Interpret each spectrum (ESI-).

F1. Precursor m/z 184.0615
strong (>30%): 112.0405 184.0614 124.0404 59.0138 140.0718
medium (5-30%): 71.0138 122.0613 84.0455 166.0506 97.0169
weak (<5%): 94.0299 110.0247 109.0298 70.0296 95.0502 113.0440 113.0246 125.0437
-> Ion formula C8H10NO4-; adduct and structure open. Energy setting: 27.5.
Annotated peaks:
  m/z 184.0614 precursor
  m/z 166.0506 C8H8NO3- loss of H2O
  m/z 140.0718 C7H10NO2- loss of CO2
  m/z 124.0404 C6H6NO2- loss of C2H4O2
  m/z 122.0613 C7H8NO- loss of CH2O3
  m/z 112.0405 C5H6NO2- loss of C3H4O2
  m/z 94.0299 C5H4NO- loss of C3H6O3
  m/z 84.0455 C4H6NO-
  m/z 71.0138 C3H3O2-
  m/z 59.0138 C2H3O2-

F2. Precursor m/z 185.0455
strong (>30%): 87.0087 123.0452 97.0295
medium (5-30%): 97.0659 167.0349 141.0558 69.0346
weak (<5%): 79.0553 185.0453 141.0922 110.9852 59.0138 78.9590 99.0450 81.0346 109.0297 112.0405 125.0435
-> Ion formula C8H9O5-; adduct and structure open. Energy setting: 27.5.
Annotated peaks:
  m/z 185.0453 precursor
  m/z 167.0349 C8H7O4- loss of H2O
  m/z 141.0558 C7H9O3- loss of CO2
  m/z 123.0452 C7H7O2- loss of CH2O3
  m/z 97.0659 C6H9O- loss of C2O4
  m/z 97.0295 C5H5O2- loss of C3H4O3
  m/z 87.0087 C3H3O3- loss of C5H6O2
  m/z 79.0553 C6H7-
  m/z 69.0346 C4H5O-

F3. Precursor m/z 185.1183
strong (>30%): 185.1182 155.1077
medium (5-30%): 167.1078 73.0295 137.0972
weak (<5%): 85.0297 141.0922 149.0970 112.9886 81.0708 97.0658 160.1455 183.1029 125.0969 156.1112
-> The ion is best explained as C10H17O3-. Energy setting: 27.5.
Annotated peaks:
  m/z 185.1182 precursor
  m/z 167.1078 C10H15O2- loss of H2O
  m/z 155.1077 C9H15O2- loss of CH2O
  m/z 149.0970 C10H13O- loss of 2 H2O
  m/z 141.0922 C8H13O2- loss of C2H4O
  m/z 137.0972 C9H13O- loss of CH4O2
  m/z 85.0297 C4H5O2-
  m/z 73.0295 C3H5O2-

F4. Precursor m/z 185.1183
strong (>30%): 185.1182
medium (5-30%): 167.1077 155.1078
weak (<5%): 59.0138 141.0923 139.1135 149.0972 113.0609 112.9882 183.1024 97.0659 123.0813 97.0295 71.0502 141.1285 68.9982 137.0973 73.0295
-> Ion formula C10H17O3-; adduct and structure open. Energy setting: 27.5.
Annotated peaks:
  m/z 185.1182 precursor
  m/z 167.1077 C10H15O2- loss of H2O
  m/z 155.1078 C9H15O2- loss of CH2O
  m/z 149.0972 C10H13O- loss of 2 H2O
  m/z 141.0923 C8H13O2- loss of C2H4O
  m/z 139.1135 C9H15O- loss of CH2O2
  m/z 113.0609 C6H9O2- loss of C4H8O
  m/z 97.0659 C6H9O- loss of C4H8O2
  m/z 59.0138 C2H3O2-

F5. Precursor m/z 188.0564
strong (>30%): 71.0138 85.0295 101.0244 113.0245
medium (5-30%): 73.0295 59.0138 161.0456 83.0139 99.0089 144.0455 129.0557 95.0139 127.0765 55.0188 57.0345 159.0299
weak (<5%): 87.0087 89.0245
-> Ion C7H10NO5-, likely [M-H]- of C7H11NO5; structure open. Class: Organooxygen compounds. Energy setting: 27.5.
Structure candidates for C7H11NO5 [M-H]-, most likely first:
  3,4,5-trihydroxy-6-(hydroxymethyl)oxane-2-carbonitrile, N#CC1OC(CO)C(O)C(O)C1O, p=21%
  2-(hydroxymethyl)-6-isocyanooxane-3,4,5-triol, [C-]#[N+]C1OC(CO)C(O)C(O)C1O, p=5%
  OCC1OC2OC=NC2C(O)C1O, p=4%
  other, p=70%
Annotated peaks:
  m/z 161.0456 C6H9O5- loss of HCN
  m/z 159.0299 C6H7O5- loss of CH3N
  m/z 129.0557 C6H9O3- loss of CHNO2
  m/z 113.0245 C5H5O3- loss of C2H5NO2
  m/z 101.0244 C4H5O3- loss of C3H5NO2
  m/z 99.0089 C4H3O3- loss of C3H7NO2
  m/z 95.0139 C5H3O2- loss of C2H7NO3
  m/z 85.0295 C4H5O2-
  m/z 83.0139 C4H3O2-
  m/z 73.0295 C3H5O2-
  m/z 71.0138 C3H3O2-
  m/z 59.0138 C2H3O2-
  m/z 57.0345 C3H5O-
  m/z 55.0188 C3H3O-

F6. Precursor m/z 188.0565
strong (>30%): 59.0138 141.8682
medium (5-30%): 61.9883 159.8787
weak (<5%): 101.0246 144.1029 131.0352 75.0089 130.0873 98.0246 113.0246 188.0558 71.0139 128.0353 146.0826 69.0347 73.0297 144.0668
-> Ion formula C7H10NO5-; adduct and structure open. Energy setting: 27.5.
Annotated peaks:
  m/z 188.0558 precursor
  m/z 101.0246 C4H5O3- loss of C3H5NO2
  m/z 59.0138 C2H3O2-

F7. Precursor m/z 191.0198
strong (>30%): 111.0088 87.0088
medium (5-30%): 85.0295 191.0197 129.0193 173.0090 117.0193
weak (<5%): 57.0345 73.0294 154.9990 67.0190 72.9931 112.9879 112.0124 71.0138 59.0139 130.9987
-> [M-H]- of Citric acid (C6H8O7); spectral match. O=C(O)CC(O)(CC(=O)O)C(=O)O. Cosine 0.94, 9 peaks. Energy setting: 27.5.
Annotated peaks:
  m/z 191.0197 precursor
  m/z 173.0090 C6H5O6- loss of H2O
  m/z 130.9987 C4H3O5- loss of C2H4O2
  m/z 129.0193 C5H5O4- loss of CH2O3
  m/z 111.0088 C5H3O3- loss of CH4O4
  m/z 87.0088 C3H3O3-
  m/z 85.0295 C4H5O2-
  m/z 67.0190 C4H3O-
  m/z 57.0345 C3H5O-

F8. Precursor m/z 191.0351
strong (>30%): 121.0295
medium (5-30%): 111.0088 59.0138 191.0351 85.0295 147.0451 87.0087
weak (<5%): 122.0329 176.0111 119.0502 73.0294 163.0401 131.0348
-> Ion C10H7O4-, likely [M-H]- of C10H8O4; structure open. Energy setting: 27.5.
Annotated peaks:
  m/z 191.0351 precursor
  m/z 147.0451 C9H7O2- loss of CO2
  m/z 121.0295 C7H5O2- loss of C3H2O2
  m/z 111.0088 C5H3O3- loss of C5H4O
  m/z 87.0087 C3H3O3-
  m/z 59.0138 C2H3O2-

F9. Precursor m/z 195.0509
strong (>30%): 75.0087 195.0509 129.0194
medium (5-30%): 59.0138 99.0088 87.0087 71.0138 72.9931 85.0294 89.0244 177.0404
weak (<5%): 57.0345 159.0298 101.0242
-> Formula C6H12O7, ion [M-H]-. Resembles Gluconic acid (OC(C(=O)O)C(O)C(O)C(O)CO) but not peak for peak; possibly an isomer. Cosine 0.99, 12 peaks. Energy setting: 27.5.
Annotated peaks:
  m/z 195.0509 precursor
  m/z 177.0404 C6H9O6- loss of H2O
  m/z 159.0298 C6H7O5- loss of 2 H2O
  m/z 129.0194 C5H5O4- loss of CH6O3
  m/z 99.0088 C4H3O3- loss of C2H8O4
  m/z 89.0244 C3H5O3-
  m/z 87.0087 C3H3O3-
  m/z 85.0294 C4H5O2-
  m/z 75.0087 C2H3O3-
  m/z 72.9931 C2HO3-
  m/z 71.0138 C3H3O2-
  m/z 59.0138 C2H3O2-
  m/z 57.0345 C3H5O-

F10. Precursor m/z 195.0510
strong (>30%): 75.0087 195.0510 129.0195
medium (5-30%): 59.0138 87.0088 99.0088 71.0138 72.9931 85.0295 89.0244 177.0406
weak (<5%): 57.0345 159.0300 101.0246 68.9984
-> Level 3: C6H12O7 | [M-H]- | Gluconic acid or isomer | O=C(O)C(O)C(O)C(O)C(O)CO. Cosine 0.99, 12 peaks. Energy setting: 27.5.
Annotated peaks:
  m/z 195.0510 precursor
  m/z 177.0406 C6H9O6- loss of H2O
  m/z 159.0300 C6H7O5- loss of 2 H2O
  m/z 129.0195 C5H5O4- loss of CH6O3
  m/z 99.0088 C4H3O3- loss of C2H8O4
  m/z 89.0244 C3H5O3-
  m/z 87.0088 C3H3O3-
  m/z 85.0295 C4H5O2-
  m/z 75.0087 C2H3O3-
  m/z 72.9931 C2HO3-
  m/z 71.0138 C3H3O2-
  m/z 59.0138 C2H3O2-
  m/z 57.0345 C3H5O-

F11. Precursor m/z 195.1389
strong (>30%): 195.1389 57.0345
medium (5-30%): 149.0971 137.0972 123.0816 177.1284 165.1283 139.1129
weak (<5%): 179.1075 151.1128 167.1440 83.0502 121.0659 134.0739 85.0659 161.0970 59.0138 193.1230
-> Ion formula C12H19O2-; adduct and structure open. Energy setting: 27.5.
Annotated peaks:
  m/z 195.1389 precursor
  m/z 179.1075 C11H15O2- loss of CH4
  m/z 177.1284 C12H17O- loss of H2O
  m/z 167.1440 C11H19O- loss of CO
  m/z 165.1283 C11H17O- loss of CH2O
  m/z 151.1128 C10H15O- loss of C2H4O
  m/z 149.0971 C10H13O- loss of C2H6O
  m/z 139.1129 C9H15O- loss of C3H4O
  m/z 137.0972 C9H13O- loss of C3H6O
  m/z 123.0816 C8H11O- loss of C4H8O
  m/z 121.0659 C8H9O- loss of C4H10O
  m/z 83.0502 C5H7O-
  m/z 57.0345 C3H5O-

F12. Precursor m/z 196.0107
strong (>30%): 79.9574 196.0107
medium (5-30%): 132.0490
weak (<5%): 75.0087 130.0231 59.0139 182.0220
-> Ion C5H10NO3S2-, likely [M-H]- of C5H11NO3S2; structure open. Energy setting: 27.5.
Annotated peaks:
  m/z 196.0107 precursor
  m/z 132.0490 C5H10NOS- loss of O2S

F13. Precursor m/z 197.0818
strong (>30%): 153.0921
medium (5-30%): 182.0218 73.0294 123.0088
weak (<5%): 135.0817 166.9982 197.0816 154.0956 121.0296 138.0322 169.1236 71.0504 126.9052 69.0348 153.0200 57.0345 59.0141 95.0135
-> Ion formula C10H13O4-; adduct and structure open. Energy setting: 27.5.
Annotated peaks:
  m/z 197.0816 precursor
  m/z 153.0921 C9H13O2- loss of CO2
  m/z 135.0817 C9H11O- loss of CH2O3
  m/z 73.0294 C3H5O2-

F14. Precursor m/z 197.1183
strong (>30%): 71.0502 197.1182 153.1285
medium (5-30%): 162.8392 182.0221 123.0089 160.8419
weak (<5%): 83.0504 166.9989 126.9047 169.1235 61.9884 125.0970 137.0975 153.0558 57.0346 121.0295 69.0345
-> Ion formula C11H17O3-; adduct and structure open. Energy setting: 27.5.
Annotated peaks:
  m/z 197.1182 precursor
  m/z 153.1285 C10H17O- loss of CO2
  m/z 83.0504 C5H7O-
  m/z 71.0502 C4H7O-

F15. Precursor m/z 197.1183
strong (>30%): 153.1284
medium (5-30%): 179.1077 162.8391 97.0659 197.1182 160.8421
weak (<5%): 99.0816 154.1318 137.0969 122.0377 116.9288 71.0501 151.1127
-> Ion formula C11H17O3-; adduct and structure open. Energy setting: 27.5.
Annotated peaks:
  m/z 197.1182 precursor
  m/z 179.1077 C11H15O2- loss of H2O
  m/z 153.1284 C10H17O- loss of CO2
  m/z 99.0816 C6H11O- loss of C5H6O2
  m/z 97.0659 C6H9O-

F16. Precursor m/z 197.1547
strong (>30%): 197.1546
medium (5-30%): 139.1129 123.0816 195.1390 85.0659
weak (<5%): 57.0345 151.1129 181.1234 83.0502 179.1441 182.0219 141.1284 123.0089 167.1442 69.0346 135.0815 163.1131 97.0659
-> Ion C12H21O2-, likely [M-H]- of C12H22O2; structure open. Energy setting: 27.5.
Structure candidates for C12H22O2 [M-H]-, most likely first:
  12-hydroxydodec-2-enal, O=CC=CCCCCCCCCCO, p=9%
  5-(4-hydroxybutan-2-yl)-2-methylcyclohexane-1-carbaldehyde, CC1CCC(C(C)CCO)CC1C=O, p=5%
  other, p=86%
Annotated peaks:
  m/z 197.1546 precursor
  m/z 181.1234 C11H17O2- loss of CH4
  m/z 179.1441 C12H19O- loss of H2O
  m/z 167.1442 C11H19O- loss of CH2O
  m/z 163.1131 C11H15O- loss of CH6O
  m/z 151.1129 C10H15O- loss of C2H6O
  m/z 141.1284 C9H17O- loss of C3H4O
  m/z 139.1129 C9H15O- loss of C3H6O
  m/z 135.0815 C9H11O- loss of C3H10O
  m/z 123.0816 C8H11O- loss of C4H10O
  m/z 97.0659 C6H9O-
  m/z 85.0659 C5H9O-
  m/z 83.0502 C5H7O-
  m/z 69.0346 C4H5O-
  m/z 57.0345 C3H5O-

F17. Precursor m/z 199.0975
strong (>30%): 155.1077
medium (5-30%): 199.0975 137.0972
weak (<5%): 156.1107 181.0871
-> Ion C10H15O4-, likely [M-H]- of C10H16O4; structure open. Energy setting: 27.5.
Structure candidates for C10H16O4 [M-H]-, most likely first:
  2,7-dimethyloct-4-enedioic acid, CC(CC=CCC(C)C(=O)O)C(=O)O, p=11%
  2,6R-Dimethyl-2E-octen-1,8-dioic acid, CC(=CCCC(C)CC(=O)O)C(=O)O, p=7%
  other, p=82%
Annotated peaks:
  m/z 199.0975 precursor
  m/z 155.1077 C9H15O2- loss of CO2
  m/z 137.0972 C9H13O- loss of CH2O3

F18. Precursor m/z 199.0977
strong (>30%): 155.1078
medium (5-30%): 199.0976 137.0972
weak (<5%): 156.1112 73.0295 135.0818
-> Ion C10H15O4-, likely [M-H]- of C10H16O4; structure open. Energy setting: 27.5.
Structure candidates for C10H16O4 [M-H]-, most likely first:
  2,7-dimethyloct-4-enedioic acid, CC(CC=CCC(C)C(=O)O)C(=O)O, p=11%
  2,6R-Dimethyl-2E-octen-1,8-dioic acid, CC(=CCCC(C)CC(=O)O)C(=O)O, p=7%
  other, p=82%
Annotated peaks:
  m/z 199.0976 precursor
  m/z 155.1078 C9H15O2- loss of CO2
  m/z 137.0972 C9H13O- loss of CH2O3

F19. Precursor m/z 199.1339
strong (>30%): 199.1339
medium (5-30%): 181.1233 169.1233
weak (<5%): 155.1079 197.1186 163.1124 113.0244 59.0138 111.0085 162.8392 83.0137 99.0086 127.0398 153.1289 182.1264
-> Ion formula C11H19O3-; adduct and structure open. Energy setting: 27.5.
Annotated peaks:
  m/z 199.1339 precursor
  m/z 181.1233 C11H17O2- loss of H2O
  m/z 169.1233 C10H17O2- loss of CH2O
  m/z 163.1124 C11H15O- loss of 2 H2O
  m/z 155.1079 C9H15O2- loss of C2H4O
  m/z 113.0244 C5H5O3- loss of C6H14
  m/z 59.0138 C2H3O2-

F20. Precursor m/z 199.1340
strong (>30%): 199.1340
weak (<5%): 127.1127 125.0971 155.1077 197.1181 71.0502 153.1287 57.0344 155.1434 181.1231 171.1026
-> Ion formula C11H19O3-; adduct and structure open. Energy setting: 27.5.
Annotated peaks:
  m/z 199.1340 precursor
  m/z 181.1231 C11H17O2- loss of H2O
  m/z 171.1026 C9H15O3- loss of C2H4
  m/z 155.1077 C9H15O2- loss of C2H4O
  m/z 153.1287 C10H17O- loss of CH2O2
  m/z 127.1127 C8H15O- loss of C3H4O2
  m/z 125.0971 C8H13O- loss of C3H6O2
  m/z 71.0502 C4H7O-
  m/z 57.0344 C3H5O-

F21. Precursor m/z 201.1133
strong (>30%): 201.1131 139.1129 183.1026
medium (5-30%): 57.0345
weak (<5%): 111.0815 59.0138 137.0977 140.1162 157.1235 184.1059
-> C10H18O4, seen as [M-H]-. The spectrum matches Sebacic acid, O=C(O)CCCCCCCCC(=O)O (MSI level 2). In shorthand, FA 10:1;O2. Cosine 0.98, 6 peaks. Energy setting: 27.5.
Annotated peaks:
  m/z 201.1131 precursor
  m/z 183.1026 C10H15O3- loss of H2O
  m/z 157.1235 C9H17O2- loss of CO2
  m/z 139.1129 C9H15O- loss of CH2O3
  m/z 137.0977 C9H13O- loss of CH2O2 + H2O
  m/z 111.0815 C7H11O- loss of C3H6O3
  m/z 57.0345 C3H5O-

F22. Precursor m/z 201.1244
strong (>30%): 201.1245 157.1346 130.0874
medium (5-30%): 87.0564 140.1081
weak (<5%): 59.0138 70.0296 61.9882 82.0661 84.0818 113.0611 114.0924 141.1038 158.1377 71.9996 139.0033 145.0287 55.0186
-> Neutral formula C9H18N2O3 ([M-H]-); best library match Ala-Leu, SMILES N(C(=O)C(C)N)C(CC(C)C)C(=O)O. The isomer Ala-Ile (CCC(C)C(NC(=O)C(C)N)C(=O)O) fits about as well. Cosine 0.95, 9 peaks. Energy setting: 27.5.
Annotated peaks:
  m/z 201.1245 precursor
  m/z 157.1346 C8H17N2O- loss of CO2
  m/z 141.1038 C7H13N2O- loss of C2H4O2
  m/z 140.1081 C8H14NO- loss of CH3NO2
  m/z 130.0874 C6H12NO2- loss of C3H5NO
  m/z 87.0564 C3H7N2O-
  m/z 84.0818 C5H10N-
  m/z 82.0661 C5H8N-
  m/z 70.0296 C3H4NO-
  m/z 55.0186 C3H3O-

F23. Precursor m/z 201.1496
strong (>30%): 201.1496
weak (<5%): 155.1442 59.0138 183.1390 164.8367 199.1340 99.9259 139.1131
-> Ion formula C11H21O3-; adduct and structure open. Energy setting: 27.5.
Annotated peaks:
  m/z 201.1496 precursor
  m/z 183.1390 C11H19O2- loss of H2O
  m/z 155.1442 C10H19O- loss of CH2O2
  m/z 139.1131 C9H15O- loss of C2H6O2
  m/z 59.0138 C2H3O2-

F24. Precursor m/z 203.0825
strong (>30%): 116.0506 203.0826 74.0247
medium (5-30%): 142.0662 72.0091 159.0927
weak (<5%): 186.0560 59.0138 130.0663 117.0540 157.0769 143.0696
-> Putatively Tryptophan (C11H12N2O2, [M-H]-): NC(Cc1c[nH]c2ccccc12)C(=O)O. Belongs to Indoles and derivatives. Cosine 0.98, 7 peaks. Energy setting: 27.5.
Annotated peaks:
  m/z 203.0826 precursor
  m/z 186.0560 C11H8NO2- loss of NH3
  m/z 159.0927 C10H11N2- loss of CO2
  m/z 157.0769 C10H9N2- loss of CH2O2
  m/z 142.0662 C10H8N- loss of CH3NO2
  m/z 130.0663 C9H8N- loss of C2H3NO2
  m/z 116.0506 C8H6N- loss of C3H5NO2
  m/z 74.0247 C2H4NO2- glycinate
  m/z 72.0091 C2H2NO2-

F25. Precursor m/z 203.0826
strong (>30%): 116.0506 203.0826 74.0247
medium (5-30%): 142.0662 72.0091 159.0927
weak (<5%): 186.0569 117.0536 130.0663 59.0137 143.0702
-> Tryptophan, C11H12N2O2, [M-H]-, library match (level 2). SMILES NC(Cc1c[nH]c2ccccc12)C(=O)O. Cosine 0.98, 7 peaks. Energy setting: 27.5.
Annotated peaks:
  m/z 203.0826 precursor
  m/z 186.0569 C11H8NO2- loss of NH3
  m/z 159.0927 C10H11N2- loss of CO2
  m/z 142.0662 C10H8N- loss of CH3NO2
  m/z 130.0663 C9H8N- loss of C2H3NO2
  m/z 116.0506 C8H6N- loss of C3H5NO2
  m/z 74.0247 C2H4NO2- glycinate
  m/z 72.0091 C2H2NO2-

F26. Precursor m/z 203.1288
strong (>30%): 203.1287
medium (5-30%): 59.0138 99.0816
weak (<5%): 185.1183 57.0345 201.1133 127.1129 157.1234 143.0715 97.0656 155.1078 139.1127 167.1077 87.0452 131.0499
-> Ion formula C10H19O4-; adduct and structure open. Class: Hydroxy acids and derivatives. Energy setting: 27.5.
Annotated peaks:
  m/z 203.1287 precursor
  m/z 185.1183 C10H17O3- loss of H2O
  m/z 167.1077 C10H15O2- loss of 2 H2O
  m/z 157.1234 C9H17O2- loss of CH2O2
  m/z 155.1078 C9H15O2- loss of CH4O2
  m/z 143.0715 C7H11O3- loss of C3H8O
  m/z 139.1127 C9H15O- loss of CH2O2 + H2O
  m/z 127.1129 C8H15O- loss of C2H4O3
  m/z 99.0816 C6H11O-
  m/z 97.0656 C6H9O-
  m/z 87.0452 C4H7O2-
  m/z 59.0138 C2H3O2-
  m/z 57.0345 C3H5O-

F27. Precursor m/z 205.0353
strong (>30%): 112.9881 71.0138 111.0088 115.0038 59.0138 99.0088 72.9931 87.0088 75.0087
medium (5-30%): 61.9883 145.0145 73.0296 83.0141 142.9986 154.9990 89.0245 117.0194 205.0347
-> Ion formula C7H9O7-; adduct and structure open. Energy setting: 27.5.
Annotated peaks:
  m/z 205.0347 precursor
  m/z 145.0145 C5H5O5- loss of C2H4O2
  m/z 142.9986 C5H3O5- loss of C2H6O2
  m/z 117.0194 C4H5O4- loss of C3H4O3
  m/z 115.0038 C4H3O4- loss of C3H6O3
  m/z 112.9881 C4HO4- loss of C3H8O3
  m/z 111.0088 C5H3O3- loss of C2H6O4
  m/z 99.0088 C4H3O3-
  m/z 89.0245 C3H5O3-
  m/z 87.0088 C3H3O3-
  m/z 83.0141 C4H3O2-
  m/z 75.0087 C2H3O3-
  m/z 73.0296 C3H5O2-
  m/z 72.9931 C2HO3-
  m/z 71.0138 C3H3O2-
  m/z 59.0138 C2H3O2-

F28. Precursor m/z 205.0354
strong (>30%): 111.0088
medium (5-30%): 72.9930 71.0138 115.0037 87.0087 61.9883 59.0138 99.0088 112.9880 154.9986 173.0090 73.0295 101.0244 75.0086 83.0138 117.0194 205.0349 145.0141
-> Ion formula C7H9O7-; adduct and structure open. Energy setting: 27.5.
Annotated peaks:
  m/z 205.0349 precursor
  m/z 173.0090 C6H5O6- loss of CH4O
  m/z 145.0141 C5H5O5- loss of C2H4O2
  m/z 117.0194 C4H5O4- loss of C3H4O3
  m/z 115.0037 C4H3O4- loss of C3H6O3
  m/z 112.9880 C4HO4- loss of C3H8O3
  m/z 111.0088 C5H3O3- loss of C2H6O4
  m/z 101.0244 C4H5O3-
  m/z 99.0088 C4H3O3-
  m/z 87.0087 C3H3O3-
  m/z 83.0138 C4H3O2-
  m/z 75.0086 C2H3O3-
  m/z 73.0295 C3H5O2-
  m/z 72.9930 C2HO3-
  m/z 71.0138 C3H3O2-
  m/z 59.0138 C2H3O2-

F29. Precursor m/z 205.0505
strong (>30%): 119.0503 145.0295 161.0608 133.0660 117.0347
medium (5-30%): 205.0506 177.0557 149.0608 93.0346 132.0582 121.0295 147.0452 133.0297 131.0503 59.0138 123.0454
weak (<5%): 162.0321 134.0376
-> Ion formula C11H9O4-; adduct and structure open. Energy setting: 27.5.
Annotated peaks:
  m/z 205.0506 precursor
  m/z 177.0557 C10H9O3- loss of CO
  m/z 161.0608 C10H9O2- loss of CO2
  m/z 149.0608 C9H9O2- loss of C2O2
  m/z 147.0452 C9H7O2- loss of C2H2O2
  m/z 145.0295 C9H5O2- loss of C2H4O2
  m/z 133.0660 C9H9O- loss of C2O3
  m/z 133.0297 C8H5O2- loss of C3H4O2
  m/z 132.0582 C9H8O-•
  m/z 131.0503 C9H7O- loss of C2H2O3
  m/z 123.0454 C7H7O2- loss of C4H2O2
  m/z 121.0295 C7H5O2- loss of C4H4O2
  m/z 119.0503 C8H7O- loss of C3H2O3
  m/z 117.0347 C8H5O- loss of C3H4O3
  m/z 93.0346 C6H5O-
  m/z 59.0138 C2H3O2-

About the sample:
Source given for the study: Sedum alfredii
Acquired on: Q Exactive
Study: Reference metabolome of Sedum alfredii, several tissues, redundant spectra removed
